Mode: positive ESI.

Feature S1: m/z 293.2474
67.0550 37 C5H7+
81.0705 95 C6H9+
95.0860 99 C7H11+
109.1016 68 C8H13+
123.1171 38 C9H15+
157.0496 98
243.2108 100 C18H27+ loss of CH6O2
251.0468 68
261.2213 78 C18H29O+ loss of CH4O
293.2475 52 C19H33O2+ (precursor)
-> Composition C19H33O2+; not identified further. Estimated probability 1.00. RT = 55.5 min

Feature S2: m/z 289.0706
69.0342 51 C4H5O+
89.0603 21
107.0707 31
135.0442 19 C8H7O2+
164.0468 78 C9H8O3+•
167.0341 19 C8H7O4+
243.0652 35 C14H11O4+ loss of CH2O2
261.0758 38 C14H13O5+ loss of CO
271.0601 100 C15H11O5+ loss of H2O
289.0706 90 C15H13O6+ (precursor)
-> Ion C15H13O6+, likely [M+H]+ of C15H12O6; structure open. Estimated probability 0.94. RT = 55.1 min

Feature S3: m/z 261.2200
121.1014 8 C9H13+
135.1169 8 C10H15+
145.1012 8 C11H13+
161.1325 9 C12H17+
163.1481 11 C12H19+ loss of C6H10O
173.1325 13 C13H17+ loss of C5H12O
233.0808 9
243.0652 23
243.2106 89 C18H27+ loss of H2O
261.2212 100 C18H29O+ (precursor)
-> Composition C18H29O+; not identified further. Estimated probability 1.00. RT = 54.7 min

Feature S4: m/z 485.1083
89.0603 17 C4H9O2+
125.0599 21 C7H9O2+
151.0390 100 C8H7O3+
211.0237 23 C9H7O6+
307.2630 15
329.0655 15
335.0760 42
361.0553 19
361.2503 31
467.0980 18 C24H19O10+ loss of H2O
-> Ion C24H21O11+, likely [M+H]+ of C24H20O11; structure open. Class: Depsides and depsidones. Estimated probability 0.99. RT = 51.1 min

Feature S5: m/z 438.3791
57.0708 7 C4H9+
71.0863 16 C5H11+
85.1018 12 C6H13+
89.0603 100
133.0860 95
151.0965 8 C6H15O4+
177.1122 21
195.1229 7 C8H19O5+
239.1489 77 C10H23O6+
421.3524 10 C23H49O6+ loss of NH3
-> Ion C23H52NO6+, likely [M+NH4]+ of C23H48O6; structure open. Class: Organooxygen compounds. Estimated probability 0.97. RT = 55.5 min.
Chance of each structure for C23H48O6 [M+NH4]+: 30% 2-[2-[2-[2-(2-tridecoxyethoxy)ethoxy]ethoxy]ethoxy]ethanol, CCCCCCCCCCCCCOCCOCCOCCOCCOCCO | 70% not listed

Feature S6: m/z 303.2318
69.0706 14 C5H9+
111.1171 93 C8H15+
133.1012 22 C10H13+
147.1167 14 C11H15+
161.1324 21 C12H17+
173.1325 14 C13H17+
174.1358 14
175.1481 13 C13H19+
199.1693 16 C12H23O2+
303.2316 100 C20H31O2+ (precursor)
-> Composition C20H31O2+; not identified further. Estimated probability 1.00. RT = 53.1 min

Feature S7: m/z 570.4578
59.0500 4 C3H7O+
89.0603 90 C4H9O2+
133.0860 100 C6H13O3+
177.1122 33 C8H17O4+
221.1385 6 C10H21O5+
283.1752 6 C12H27O7+
323.2581 4
327.2007 4
359.2348 25
371.2274 25
-> Ion C29H64NO9+, likely [M+NH4]+ of C29H60O9; structure open. Class: Organooxygen compounds. Estimated probability 0.93. RT = 54.4 min.
Chance of each structure for C29H60O9 [M+NH4]+: 26% CCCCCCCCCCCC(C)OCCOCCOCCOCCOCCOCCOCCOCCO | 14% CCCCCCCCCCCCCOCCOCCOCCOCCOCCOCCOCCOCCO | 4% CCCCCCCCCCC(CC)OCCOCCOCCOCCOCCOCCOCCOCCO (in silico) | 3% CCCCCCC(CCCCCC)OCCOCCOCCOCCOCCOCCOCCOCCO (in silico) | 53% not listed

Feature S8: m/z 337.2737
81.0705 20 C6H9+
83.0862 14 C6H11+
89.0603 45
95.0860 22 C7H11+
97.1017 11 C7H13+
109.1015 18 C8H13+
133.0860 17
151.0965 43
263.2368 13 C18H31O+ loss of C3H6O2
337.2735 100 C21H37O3+ (precursor)
-> Composition C21H37O3+; not identified further. Estimated probability 0.99. RT = 53.6 min

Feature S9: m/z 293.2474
67.0550 38 C5H7+
81.0705 91 C6H9+
95.0860 100 C7H11+
109.1015 65 C8H13+
121.1014 34 C9H13+
123.1170 33 C9H15+
157.0496 96
243.2107 91 C18H27+ loss of CH6O2
261.2213 65 C18H29O+ loss of CH4O
293.2474 55 C19H33O2+ (precursor)
-> Composition C19H33O2+; not identified further. Estimated probability 1.00. RT = 53.8 min

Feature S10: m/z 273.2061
57.0707 5 C4H9+
71.0863 12 C5H11+
101.0602 4
111.0444 26 C6H7O2+
115.0757 19 C6H11O2+
129.0547 30 C6H9O3+
143.0703 66 C7H11O3+
147.0652 8 C6H11O4+
161.0808 100 C7H13O4+
255.0651 4
-> Ion C15H29O4+, likely [M+H]+ of C15H28O4; structure open. Class: Fatty Acyls. Estimated probability 0.98. RT = 51.8 min

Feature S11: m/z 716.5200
89.0603 11
95.0860 3
133.0861 10
177.1123 3
239.2369 3
241.2163 6 C15H29O2+
329.2475 100 C22H33O2+
330.2509 8
575.5035 49 C37H67O4+
576.5068 6
-> [M+H]+ of PE 34:2, C39H74NO8P (rule-based lipid annotation). RT = 51.3 min

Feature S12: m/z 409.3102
69.0706 24 C5H9+
83.0862 14 C6H11+
173.0960 10 C12H13O+
267.1743 23 C19H23O+
325.2163 8 C22H29O2+ loss of C6H12
353.2477 9 C24H33O2+ loss of C4H8
363.2684 25 C26H35O+ loss of C2H6O
363.3040 10
391.2994 100 C28H39O+ loss of H2O
409.3105 74 C28H41O2+ (precursor)
-> Composition C28H41O2+; not identified further. Estimated probability 1.00. RT = 55.3 min

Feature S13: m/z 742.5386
81.0705 7 C6H9+
95.0860 7 C7H11+
114.1281 28 C7H16N+
263.2371 7 C18H31O+
265.2524 7
298.2489 7
299.2328 15
440.3480 6
601.5190 100 C39H69O4+
602.5227 12
-> PE 36:3, C41H76NO8P, [M+H]+; phosphatidylethanolamine by its class-specific fragments. RT = 54.8 min

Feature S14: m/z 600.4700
71.0863 16 C5H11+
85.1018 17 C6H13+
89.0603 100 C4H9O2+
133.0860 85 C6H13O3+
177.1121 26 C8H17O4+
184.1121 28 C13H14N+
198.1277 51 C14H16N+
210.1277 14 C15H16N+
247.1440 22
301.2162 20 C20H29O2+
-> Composition C30H66NO10+; not identified further. Class: Organooxygen compounds. Estimated probability 0.91. RT = 51.8 min

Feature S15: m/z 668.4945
89.0603 25 C4H9O2+
133.0860 22 C6H13O3+
169.1225 3
177.1121 6 C8H17O4+
185.1174 4
245.2263 8 C18H29+
263.2370 6 C18H31O+
307.2631 46 C20H35O2+
325.2737 100 C20H37O3+
326.2771 4
-> Ion C34H70NO11+, likely [M+NH4]+ of C34H66O11; structure open. Estimated probability 0.91. RT = 53.0 min

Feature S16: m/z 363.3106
57.0708 14 C4H9+
71.0863 20 C5H11+
85.1018 18 C6H13+
89.0603 100
107.0707 8 C4H11O3+
133.0861 47
151.0966 8 C6H15O4+
177.1123 9
195.1228 25 C8H19O5+
285.0758 12
-> [M+H]+ of C20H42O5. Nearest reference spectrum 3,6,9,12-Tetraoxatetracosan-1-ol, CCCCCCCCCCCCOCCOCCOCCOCCO; the fit is partial, so an isomer is as likely. The spectrum does not place double bonds or branches. RT = 53.0 min

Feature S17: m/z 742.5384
89.0603 6
95.0860 7 C7H11+
114.1281 17 C7H16N+
133.0861 7
265.2527 8 C18H33O+
267.2318 9 C17H31O2+
299.2330 15
329.2475 12 C22H33O2+
601.5189 100 C39H69O4+
602.5222 10
-> Level 3: PE 36:3 | C41H76NO8P | [M+H]+. RT = 53.5 min

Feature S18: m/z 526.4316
89.0602 88
133.0860 100
136.0757 5
177.1121 33
239.1486 6
263.1389 6
283.1752 6 C12H27O7+
311.1389 5
327.2012 48
359.2346 20
-> Ion C27H60NO8+, likely [M+NH4]+ of C27H56O8; structure open. Class: Organooxygen compounds. Estimated probability 0.96. RT = 54.0 min.
Chance of each structure for C27H56O8 [M+NH4]+: 19% CCCCCCCCCCCCCOCCOCCOCCOCCOCCOCCOCCO | 10% CCCCCCCCCCCC(C)OCCOCCOCCOCCOCCOCCOCCO (in silico) | 71% not listed

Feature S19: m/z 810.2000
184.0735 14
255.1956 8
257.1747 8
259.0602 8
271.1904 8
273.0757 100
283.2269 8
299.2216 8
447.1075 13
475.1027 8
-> No annotation. RT = 50.7 min

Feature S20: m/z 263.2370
67.0550 14 C5H7+
81.0705 31 C6H9+
95.0860 32 C7H11+
109.1015 28 C8H13+
121.1014 13 C9H13+
123.1171 19 C9H15+
139.0390 18
165.1638 13 C12H21+ loss of C6H10O
245.2263 60 C18H29+ loss of H2O
263.2368 100 C18H31O+ (precursor)
-> Composition C18H31O+; not identified further. Class: Fatty Acyls. Possibly formed in the source. Estimated probability 1.00. RT = 53.6 min

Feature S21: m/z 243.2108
121.1014 3 C9H13+
131.0856 8 C10H11+
145.1012 8 C11H13+ loss of C7H14
147.1169 3 C11H15+ loss of C7H12
159.1168 9 C12H15+ loss of C6H12
161.1325 6 C12H17+ loss of C6H10
173.1325 14 C13H17+ loss of C5H10
187.1481 8 C14H19+ loss of C4H8
201.1638 3 C15H21+ loss of C3H6
243.2106 100 C18H27+ (precursor)
-> Composition C18H27+; not identified further. Estimated probability 1.00. RT = 54.2 min

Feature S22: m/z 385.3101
74.0971 20
95.0861 24 C7H11+
109.1016 26 C8H13+
121.1015 28 C9H13+
135.1170 42 C10H15+
163.1481 21 C12H19+
203.1794 20 C15H23+
273.0281 23
327.1957 25
385.3105 100 C26H41O2+ (precursor)
-> Composition C26H41O2+; not identified further. Estimated probability 0.99. RT = 54.9 min.
Chance of each structure: 13% Obeticholic acid, CCC1C(O)C2C3CCC(C(C)CCC(=O)O)C3(C)CCC2C2(C)CCC(O)CC12 as [M+H-2H2O]+ | 6% CC(CC(C)C1CCC2C3C(O)C(C)C4CC(O)CCC4(C)C3CCC12C)C(=O)O as [M+H-2H2O]+ | 6% CCC1(O)CC2CC(O)CCC2(C)C2CCC3(C)C(C(C)CCC(=O)O)CCC3C21 as [M+H-2H2O]+ | 5% CC(CC(C)C1CCC2C3C(C)CC4CC(O)CCC4(C)C3CC(O)C12C)C(=O)O as [M+H-2H2O]+ (in silico) | 4% CC=C1CC2C(CCC3(C)C(C(C)CCC(=O)O)CCC23)C2(C)CCC(O)CC12 as [M+H-H2O]+ | 66% not listed

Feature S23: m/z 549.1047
89.0603 1
133.0860 1
350.0785 1
378.0735 18 C21H14O7+•
379.0804 3
394.0683 1
503.0976 3
508.0467 1
531.0922 100 C28H19O11+ loss of H2O
532.0959 10
-> Ion C28H21O12+, likely [M+H]+ of C28H20O12; structure open. Estimated probability 0.91. RT = 50.7 min

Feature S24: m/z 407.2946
71.0862 100 C5H11+
83.0861 17 C6H11+
107.0859 20 C8H11+
173.0962 47 C12H13O+
199.1117 33 C14H15O+
225.1274 34 C16H17O+
277.1586 42 C20H21O+
307.2055 35
319.2055 16
389.2837 95
-> Composition C28H39O2+; not identified further. Estimated probability 0.99. RT = 52.0 min

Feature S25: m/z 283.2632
71.0863 73 C5H11+
81.0705 55 C6H9+
83.0861 75 C6H11+
85.1018 63 C6H13+
95.0860 62 C7H11+
97.1016 69 C7H13+
135.1169 77 C10H15+
149.1325 74 C11H17+
163.1481 54
247.2420 100 C18H31+ loss of 2 H2O
-> Composition C18H35O2+; not identified further. Estimated probability 1.00. RT = 54.1 min

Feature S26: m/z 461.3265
69.0706 26 C5H9+
83.0862 20 C6H11+
167.0704 22 C9H11O3+
191.1067 42 C12H15O2+
245.1536 26 C16H21O2+
305.2474 100 C20H33O2+
397.3102 44 C27H41O2+ loss of CH2O2 + H2O
425.3049 68 C28H41O3+ loss of 2 H2O
443.3153 51
461.3259 27 C28H45O5+ (precursor)
-> Composition C28H45O5+; not identified further. Estimated probability 1.00. RT = 51.0 min

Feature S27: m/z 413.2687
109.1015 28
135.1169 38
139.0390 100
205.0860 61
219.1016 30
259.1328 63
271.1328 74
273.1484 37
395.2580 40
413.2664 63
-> No confident match or formula. RT = 54.2 min

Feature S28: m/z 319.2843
57.0707 13 C4H9+
71.0863 21 C5H11+
85.1018 18 C6H13+
89.0603 100
107.0707 7 C4H11O3+
111.1172 3
133.0860 21
151.0965 35 C6H15O4+
257.2262 3
301.2525 4
-> Neutral formula C18H38O4 ([M+H]+); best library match Triethylene Glycol Monododecyl Ether, SMILES CCCCCCCCCCCCOCCOCCOCCO. Chain isomers are possible. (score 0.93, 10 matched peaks). RT = 53.2 min

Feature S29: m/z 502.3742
71.0863 25 C5H11+
89.0603 93
121.0650 28 C8H9O+
133.0860 100
165.0911 55 C10H13O2+
177.1122 31
209.1172 27 C12H17O3+
247.2057 24 C17H27O+
291.2318 60
359.2063 61
-> Composition C27H52NO7+; not identified further. Class: Benzene and substituted derivatives. Estimated probability 1.00. RT = 50.9 min

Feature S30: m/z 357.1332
123.0443 7 C7H7O2+
161.0962 4
177.0912 5 C11H13O2+
179.0340 8 C9H7O4+
249.1849 19
250.1883 4
255.0652 9 C15H11O4+
283.0601 100 C16H11O5+ loss of C4H10O
284.0636 4
301.0706 45 C16H13O6+ loss of C4H8
-> Ion C20H21O6+, likely [M+H]+ of C20H20O6; structure open. Estimated probability 0.85. RT = 51.8 min

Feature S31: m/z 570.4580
57.0707 7 C4H9+
71.0863 13 C5H11+
85.1018 13 C6H13+
87.0447 7 C4H7O2+
89.0603 100 C4H9O2+
117.0914 10 C6H13O2+
133.0861 93 C6H13O3+
177.1122 33 C8H17O4+
359.2350 21
371.2272 13
-> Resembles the [M+NH4]+ spectrum of Polidocanol (CCCCCCCCCCCCOCCOCCOCCOCCOCCOCCOCCOCCOCCO, m/z 600.4681); the precursor differs by -CH2O. Ion C29H64NO9+, neutral C29H60O9. The scaffold is a hypothesis. RT = 54.8 min

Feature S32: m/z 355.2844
81.0705 41 C6H9+
95.0860 41 C7H11+
109.1015 38 C8H13+
121.1015 28 C9H13+
123.1171 31 C9H15+
149.1326 22 C11H17+
163.1482 23 C12H19+
245.2264 90 C18H29+
263.2369 100 C18H31O+ loss of C3H8O3
337.2736 71 C21H37O3+ loss of H2O
-> [M+H]+ of MG 18:2, C21H38O4; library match, given at the level the spectrum supports. RT = 53.9 min

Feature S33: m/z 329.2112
98.9847 5
159.1169 12 C12H15+
251.1794 10 C19H23+ loss of C2H6O3
269.1900 8 C19H25O+ loss of C2H4O2
279.1744 6 C20H23O+ loss of CH6O2
296.1768 2
297.1848 4 C20H25O2+ loss of CH4O
311.2005 46 C21H27O2+ loss of H2O
312.2037 4
329.2110 100 C21H29O3+ (precursor)
-> Composition C21H29O3+; not identified further. Estimated probability 0.99. RT = 51.5 min

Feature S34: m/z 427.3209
69.0706 100 C5H9+
83.0862 41 C6H11+
125.1328 25 C9H17+
267.1743 32 C19H23O+
283.1696 17 C19H23O2+
285.1849 32 C19H25O2+
289.0706 31
303.2320 27 C20H31O2+
391.2997 44 C28H39O+ loss of 2 H2O
409.3105 54 C28H41O2+ loss of H2O
-> Composition C28H43O3+; not identified further. Estimated probability 1.00. RT = 55.3 min

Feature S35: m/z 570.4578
73.0291 4 C3H5O2+
87.0446 4 C4H7O2+
89.0602 89 C4H9O2+
133.0860 100 C6H13O3+
177.1121 35 C8H17O4+
221.1381 5
283.1751 5 C12H27O7+
327.2014 4 C14H31O8+
359.2345 25
371.2274 23
-> Ion C29H64NO9+, likely [M+NH4]+ of C29H60O9; structure open. Class: Organooxygen compounds. Estimated probability 0.93. RT = 53.8 min.
Chance of each structure for C29H60O9 [M+NH4]+: 26% CCCCCCCCCCCC(C)OCCOCCOCCOCCOCCOCCOCCOCCO | 14% CCCCCCCCCCCCCOCCOCCOCCOCCOCCOCCOCCOCCO | 4% CCCCCCCCCCC(CC)OCCOCCOCCOCCOCCOCCOCCOCCO (in silico) | 3% CCCCCCC(CCCCCC)OCCOCCOCCOCCOCCOCCOCCOCCO (in silico) | 53% not listed

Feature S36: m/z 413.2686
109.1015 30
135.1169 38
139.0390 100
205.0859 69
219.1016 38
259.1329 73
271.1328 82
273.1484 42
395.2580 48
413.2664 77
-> No annotation. RT = 53.9 min

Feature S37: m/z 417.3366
81.0705 49 C6H9+
95.0860 68 C7H11+
109.1015 100 C8H13+
123.1170 47 C9H15+
127.1119 47 C8H15O+
135.1169 68 C10H15+
149.1325 69 C11H17+
163.1481 55 C12H19+
260.0679 46
399.3258 65 C27H43O2+ loss of H2O
-> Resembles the [M+H-H2O]+ spectrum of Lithocholic acid (CC(CCC(=O)O)C1CCC2C3CCC4CC(O)CCC4(C)C3CCC12C, m/z 359.2945); the precursor differs by +C3H6O. Ion formula C27H45O3+. The link is tentative. RT = 51.7 min

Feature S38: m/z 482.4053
89.0603 95
107.0707 4 C4H11O3+
133.0860 100
177.1122 36
195.1229 8 C8H19O5+
223.0638 6
239.1487 7
283.1751 80 C12H27O7+
301.0580 5
359.2346 8
-> Ion C25H56NO7+, likely [M+NH4]+ of C25H52O7; structure open. Class: Organooxygen compounds. Estimated probability 0.91. RT = 54.3 min.
Chance of each structure for C25H52O7 [M+NH4]+: 28% CCCCCCCCCCCCCOCCOCCOCCOCCOCCOCCO | 6% CCCCCCCCCCCC(C)OCCOCCOCCOCCOCCOCCO (in silico) | 66% not listed

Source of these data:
Source: Aspergillus nidulans
Acquired on: Q Exactive
Preparation in this study: Organic solvent extracts of fungal cultures analysed by LC-MS/MS on a Q Exactive.
Extract: organic solvent extract
Genotype: rpdA knockdown
Strain: FGSC A4
Data set: Effect of HDAC inhibition on metabolome of Aspergillus nidulans and discovery of many aspercryptins
Repository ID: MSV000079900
